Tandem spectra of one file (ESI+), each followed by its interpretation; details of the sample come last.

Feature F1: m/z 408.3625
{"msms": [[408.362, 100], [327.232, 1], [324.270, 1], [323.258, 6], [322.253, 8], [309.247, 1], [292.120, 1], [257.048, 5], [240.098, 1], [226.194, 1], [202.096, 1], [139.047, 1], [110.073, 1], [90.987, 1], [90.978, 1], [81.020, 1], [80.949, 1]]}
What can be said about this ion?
No confident match or formula. Elutes at 7.6 min.

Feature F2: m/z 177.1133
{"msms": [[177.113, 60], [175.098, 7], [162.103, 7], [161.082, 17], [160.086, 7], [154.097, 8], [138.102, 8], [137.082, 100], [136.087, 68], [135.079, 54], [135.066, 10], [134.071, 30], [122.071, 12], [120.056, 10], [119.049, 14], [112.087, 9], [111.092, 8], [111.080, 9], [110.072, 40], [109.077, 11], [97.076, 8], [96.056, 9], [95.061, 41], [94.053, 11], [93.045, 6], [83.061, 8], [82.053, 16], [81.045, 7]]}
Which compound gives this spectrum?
Ion formula C9H13N4+; adduct and structure open. Estimated probability 0.99. Elutes at 7.6 min.
Peak formulas, by exact mass: 81.045: C4H5N2+ (loss of C5H8N2); 83.061: C4H7N2+ (loss of C5H6N2); 93.045: C5H5N2+ (loss of C4H8N2); 94.053: C5H6N2+•; 95.061: C5H7N2+ (loss of C4H6N2); 96.056: C4H6N3+ (loss of C5H7N); 97.076: C5H9N2+ (loss of C4H4N2); 109.077: C6H9N2+ (loss of C3H4N2); 110.072: C5H8N3+ (loss of C4H5N); 111.092: C6H11N2+ (loss of C3H2N2); 112.087: C5H10N3+ (loss of C4H3N); 120.056: C6H6N3+ (loss of C3H7N); 122.071: C6H8N3+ (loss of C3H5N); 134.071: C7H8N3+ (loss of C2H5N); 136.087: C7H10N3+ (loss of C2H3N); 137.082: C6H9N4+ (loss of C3H4); 138.102: C7H12N3+ (loss of C2HN); 160.086: C9H10N3+ (loss of NH3); 161.082: C8H9N4+ (loss of CH4); 177.113: C9H13N4+ (precursor)

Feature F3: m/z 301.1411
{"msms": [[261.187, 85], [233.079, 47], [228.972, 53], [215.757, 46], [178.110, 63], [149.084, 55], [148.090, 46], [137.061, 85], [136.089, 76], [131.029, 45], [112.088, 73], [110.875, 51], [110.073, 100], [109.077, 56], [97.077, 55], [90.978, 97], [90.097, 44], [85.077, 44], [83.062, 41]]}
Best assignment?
Not annotated. Elutes at 7.7 min.

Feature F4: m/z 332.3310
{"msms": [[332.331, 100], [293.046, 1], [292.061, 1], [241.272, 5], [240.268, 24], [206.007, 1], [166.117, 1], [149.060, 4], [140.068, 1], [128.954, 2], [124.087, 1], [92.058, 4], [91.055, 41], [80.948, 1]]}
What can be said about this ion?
Ion formula C23H42N+; adduct and structure open. Likely class: Benzene and substituted derivatives. Estimated probability 1.00. Elutes at 7.8 min.
Peak formulas, by exact mass: 91.055: C7H7+; 240.268: C16H34N+ (loss of C7H8); 332.331: C23H42N+ (precursor)

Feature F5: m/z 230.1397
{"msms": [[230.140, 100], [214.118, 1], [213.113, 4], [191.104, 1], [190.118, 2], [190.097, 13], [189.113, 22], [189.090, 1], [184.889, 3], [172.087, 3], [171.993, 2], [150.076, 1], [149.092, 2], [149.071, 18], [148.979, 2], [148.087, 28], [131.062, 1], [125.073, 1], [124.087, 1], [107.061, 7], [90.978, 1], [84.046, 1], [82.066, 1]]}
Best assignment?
Ion formula C12H16N5+; adduct and structure open. Estimated probability 0.94. Elutes at 7.8 min.
Peak formulas, by exact mass: 107.061: C6H7N2+; 124.087: C6H10N3+; 148.087: C8H10N3+ (loss of C4H6N2); 172.087: C10H10N3+ (loss of C2H6N2); 189.113: C10H13N4+ (loss of C2H3N); 213.113: C12H13N4+ (loss of NH3); 230.140: C12H16N5+ (precursor)

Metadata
Listed for the study as a whole: Homo sapiens, environmental samples
Instrument: Orbitrap (Q-Exactive)
Study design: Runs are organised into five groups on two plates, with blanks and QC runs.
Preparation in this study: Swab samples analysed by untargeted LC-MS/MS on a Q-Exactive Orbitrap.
Material: swab
